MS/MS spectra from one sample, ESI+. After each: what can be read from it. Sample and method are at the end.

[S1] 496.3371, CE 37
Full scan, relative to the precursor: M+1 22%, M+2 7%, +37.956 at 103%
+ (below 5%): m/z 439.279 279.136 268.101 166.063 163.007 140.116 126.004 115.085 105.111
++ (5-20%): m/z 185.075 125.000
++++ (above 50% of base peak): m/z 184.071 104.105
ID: [M+H]+ of LPC 16:0, C24H50NO7P (rule-based lipid annotation). Elutes at 4.9 min.
Peaks: 184.071 C5H15NO4P+; 104.105 C5H14NO+

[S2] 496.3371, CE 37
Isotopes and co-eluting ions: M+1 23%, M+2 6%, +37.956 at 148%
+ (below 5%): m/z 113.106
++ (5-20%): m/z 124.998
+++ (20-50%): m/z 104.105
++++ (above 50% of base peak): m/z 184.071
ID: lysophosphatidylcholine; LPC 16:0; C24H50NO7P; [M+H]+. Elutes at 4.4 min.
Peaks: 184.071 C5H15NO4P+; 124.998 C2H6O4P+; 104.105 C5H14NO+

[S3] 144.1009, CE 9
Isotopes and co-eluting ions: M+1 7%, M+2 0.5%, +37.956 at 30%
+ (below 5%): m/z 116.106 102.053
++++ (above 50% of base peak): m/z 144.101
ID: Ion formula C7H14NO2+; adduct and structure open. Elutes at 5.2 min.
Peaks: 144.101 C7H14NO2+ precursor; 116.106 C6H14NO+ loss of CO; 102.053 C4H8NO2+ loss of C3H6

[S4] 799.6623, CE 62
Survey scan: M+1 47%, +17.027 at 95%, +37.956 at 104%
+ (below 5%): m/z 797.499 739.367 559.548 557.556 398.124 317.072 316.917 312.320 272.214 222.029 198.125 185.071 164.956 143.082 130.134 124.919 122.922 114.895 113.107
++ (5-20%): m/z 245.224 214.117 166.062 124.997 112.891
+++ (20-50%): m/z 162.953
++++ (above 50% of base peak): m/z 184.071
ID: Lipid: SM 41:2;O2 (C46H91N2O6P, [M+H]+). Elutes at 4.3 min.
Peaks: 245.224 C18H29+; 222.029 C10H9NO3P+; 214.117 C7H21NO4P+; 184.071 C5H15NO4P+; 124.997 C4HN2O3+; 113.107 C6H13N2+

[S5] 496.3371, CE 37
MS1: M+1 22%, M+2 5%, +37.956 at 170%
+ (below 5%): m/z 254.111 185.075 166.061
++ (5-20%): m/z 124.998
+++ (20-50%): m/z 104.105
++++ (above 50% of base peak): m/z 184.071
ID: Fragments are those of a lysophosphatidylcholine. Mass fits LPC 16:0, C24H50NO7P, as [M+H]+. Elutes at 4.5 min.
Peaks: 184.071 C5H15NO4P+; 124.998 C2H6O4P+; 104.105 C5H14NO+

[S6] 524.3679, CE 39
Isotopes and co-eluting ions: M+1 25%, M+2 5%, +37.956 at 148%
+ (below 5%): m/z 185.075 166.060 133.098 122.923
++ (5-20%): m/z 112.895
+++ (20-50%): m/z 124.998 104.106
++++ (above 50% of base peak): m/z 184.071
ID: LPC 18:0, C26H54NO7P, [M+H]+; lysophosphatidylcholine by its class-specific fragments. Elutes at 4.4 min.
Peaks: 184.071 C5H15NO4P+; 166.060 C5H13NO3P+; 124.998 C2H6O4P+; 104.106 C5H14NO+

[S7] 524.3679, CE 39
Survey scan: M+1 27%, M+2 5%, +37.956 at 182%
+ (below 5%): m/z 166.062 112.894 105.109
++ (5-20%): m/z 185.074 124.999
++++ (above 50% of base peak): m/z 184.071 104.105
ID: Fragments are those of a lysophosphatidylcholine. Mass fits LPC 18:0, C26H54NO7P, as [M+H]+. Branching and the place of the chain on the backbone are not determined. Elutes at 4.5 min.
Peaks: 184.071 C5H15NO4P+; 166.062 C5H13NO3P+; 124.999 C2H6O4P+; 104.105 C5H14NO+

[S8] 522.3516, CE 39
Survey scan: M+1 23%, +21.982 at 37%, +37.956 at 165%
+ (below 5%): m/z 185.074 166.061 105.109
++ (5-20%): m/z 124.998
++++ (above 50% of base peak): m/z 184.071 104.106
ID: [M+H]+ of LPC 18:1, C26H52NO7P (rule-based lipid annotation). Elutes at 4.6 min.
Peaks: 184.071 C5H15NO4P+; 166.061 C5H13NO3P+; 124.998 C2H6O4P+; 104.106 C5H14NO+

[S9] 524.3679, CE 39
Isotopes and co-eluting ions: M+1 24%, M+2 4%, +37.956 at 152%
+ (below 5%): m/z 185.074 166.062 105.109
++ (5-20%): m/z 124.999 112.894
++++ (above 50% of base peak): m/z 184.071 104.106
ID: LPC 18:0, C26H54NO7P, [M+H]+; lysophosphatidylcholine by its class-specific fragments. Elutes at 4.7 min.
Peaks: 184.071 C5H15NO4P+; 166.062 C5H13NO3P+; 124.999 C2H6O4P+; 104.106 C5H14NO+

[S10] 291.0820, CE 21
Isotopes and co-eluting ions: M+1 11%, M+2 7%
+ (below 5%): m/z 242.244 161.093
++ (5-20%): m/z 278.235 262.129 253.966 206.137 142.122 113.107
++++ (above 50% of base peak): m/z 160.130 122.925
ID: No confident match or formula. Elutes at 4.3 min.

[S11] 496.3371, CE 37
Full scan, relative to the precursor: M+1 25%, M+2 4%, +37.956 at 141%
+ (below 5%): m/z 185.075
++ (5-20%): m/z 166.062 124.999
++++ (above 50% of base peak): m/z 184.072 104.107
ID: LPC 16:0, C24H50NO7P, [M+H]+; lysophosphatidylcholine by its class-specific fragments. Elutes at 4.7 min.
Peaks: 184.072 C5H15NO4P+; 166.062 C5H13NO3P+; 124.999 C2H6O4P+; 104.107 C5H14NO+

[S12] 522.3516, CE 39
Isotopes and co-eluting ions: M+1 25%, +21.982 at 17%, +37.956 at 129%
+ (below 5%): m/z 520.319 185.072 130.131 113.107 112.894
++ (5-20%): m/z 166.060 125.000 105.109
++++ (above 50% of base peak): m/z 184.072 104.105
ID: Fragments are those of a lysophosphatidylcholine. Mass fits LPC 18:1, C26H52NO7P, as [M+H]+. Double-bond position and branching are not determined. Elutes at 4.8 min.
Peaks: 184.072 C5H15NO4P+; 166.060 C5H13NO3P+; 104.105 C5H14NO+

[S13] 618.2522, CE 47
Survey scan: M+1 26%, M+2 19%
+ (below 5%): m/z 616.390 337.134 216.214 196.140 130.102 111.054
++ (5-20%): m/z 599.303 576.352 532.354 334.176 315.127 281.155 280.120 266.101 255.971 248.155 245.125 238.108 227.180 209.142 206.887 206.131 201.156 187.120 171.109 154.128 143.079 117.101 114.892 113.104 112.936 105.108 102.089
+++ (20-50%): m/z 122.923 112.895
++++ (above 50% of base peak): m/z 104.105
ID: No confident match or formula. Elutes at 4.8 min.

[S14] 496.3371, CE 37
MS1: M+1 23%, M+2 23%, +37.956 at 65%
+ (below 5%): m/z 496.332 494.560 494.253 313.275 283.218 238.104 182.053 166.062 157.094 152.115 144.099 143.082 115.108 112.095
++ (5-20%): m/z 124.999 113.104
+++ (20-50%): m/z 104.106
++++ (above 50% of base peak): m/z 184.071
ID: Level 3: LPC 16:0 | C24H50NO7P | [M+H]+. Elutes at 5.0 min.
Peaks: 496.332 C24H51NO7P+ precursor; 238.104 C12H16NO4+; 184.071 C5H15NO4P+; 124.999 C2H6O4P+; 104.106 C5H14NO+

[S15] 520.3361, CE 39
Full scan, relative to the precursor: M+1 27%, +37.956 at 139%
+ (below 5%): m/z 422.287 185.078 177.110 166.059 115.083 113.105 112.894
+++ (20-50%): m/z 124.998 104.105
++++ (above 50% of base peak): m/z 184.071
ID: Lipid: LPC 18:2 (C26H50NO7P, [M+H]+). Elutes at 4.4 min.
Peaks: 184.071 C5H15NO4P+; 124.998 C2H6O4P+

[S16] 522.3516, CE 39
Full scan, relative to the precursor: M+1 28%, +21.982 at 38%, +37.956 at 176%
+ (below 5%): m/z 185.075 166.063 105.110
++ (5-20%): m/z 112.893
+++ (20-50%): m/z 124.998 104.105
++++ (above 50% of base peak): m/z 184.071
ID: Lipid: LPC 18:1 (C26H52NO7P, [M+H]+). Double-bond position and branching are not determined. Elutes at 4.4 min.
Peaks: 184.071 C5H15NO4P+; 166.063 C12H8N+; 124.998 C2H6O4P+; 104.105 C5H14NO+

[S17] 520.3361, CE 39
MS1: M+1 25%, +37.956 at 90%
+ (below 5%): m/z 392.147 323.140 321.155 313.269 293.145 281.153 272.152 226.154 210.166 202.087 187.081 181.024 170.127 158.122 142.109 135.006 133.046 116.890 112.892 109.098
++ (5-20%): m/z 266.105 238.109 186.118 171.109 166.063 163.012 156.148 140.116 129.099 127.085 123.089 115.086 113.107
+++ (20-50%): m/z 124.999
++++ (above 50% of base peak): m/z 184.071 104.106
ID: lysophosphatidylcholine; LPC 18:2; C26H50NO7P; [M+H]+. Elutes at 4.9 min.
Peaks: 184.071 C5H15NO4P+; 166.063 C12H8N+; 124.999 C2H6O4P+; 104.106 C5H14NO+

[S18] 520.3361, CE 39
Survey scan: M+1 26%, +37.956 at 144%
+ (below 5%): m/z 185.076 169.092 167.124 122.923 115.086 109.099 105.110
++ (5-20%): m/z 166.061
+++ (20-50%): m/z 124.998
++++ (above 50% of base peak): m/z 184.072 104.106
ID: [M+H]+ of LPC 18:2, C26H50NO7P (rule-based lipid annotation). Elutes at 4.7 min.
Peaks: 184.072 C5H15NO4P+; 166.061 C5H13NO3P+; 124.998 C2H6O4P+; 104.106 C5H14NO+

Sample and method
Sample origin: Homo sapiens
Acquired on: Agilent 6550 QTOF
Material: follicular fluid
Clinical group: unexplained infertility
Method: HILIC positive mode
This injection: fertility status: UI; sample source: Follicular fluid
Study: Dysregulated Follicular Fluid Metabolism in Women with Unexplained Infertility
